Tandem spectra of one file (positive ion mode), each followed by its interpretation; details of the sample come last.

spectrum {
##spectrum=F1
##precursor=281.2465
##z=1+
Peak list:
57.0702 100 C4H9+
71.0856 99 C5H11+
81.0699 95 C6H9+
217.0495 86
141.1272 58 C9H17O+
123.1167 51 C9H15+
67.0543 50 C5H7+
95.0855 49 C7H11+
107.0854 42 C8H11+
69.0699 39 C5H9+
109.1012 37 C8H13+
83.0854 35 C6H11+
199.0387 33
133.1012 27 C10H13+
97.1013 27 C7H13+
55.0546 21 C4H7+
79.0542 20 C6H7+
245.2268 18 C18H29+
}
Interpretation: Ion formula C18H33O2+; adduct and structure open. tR 7.9 min.

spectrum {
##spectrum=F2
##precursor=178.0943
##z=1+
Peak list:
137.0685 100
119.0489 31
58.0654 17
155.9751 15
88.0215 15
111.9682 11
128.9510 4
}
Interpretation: Not annotated. tR 8.0 min.

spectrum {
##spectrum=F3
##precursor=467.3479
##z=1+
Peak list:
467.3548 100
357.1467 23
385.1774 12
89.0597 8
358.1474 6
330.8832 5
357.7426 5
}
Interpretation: No confident match or formula. tR 8.1 min.

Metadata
Species: Equus quagga boehmi
Instrument: Q Exactive
This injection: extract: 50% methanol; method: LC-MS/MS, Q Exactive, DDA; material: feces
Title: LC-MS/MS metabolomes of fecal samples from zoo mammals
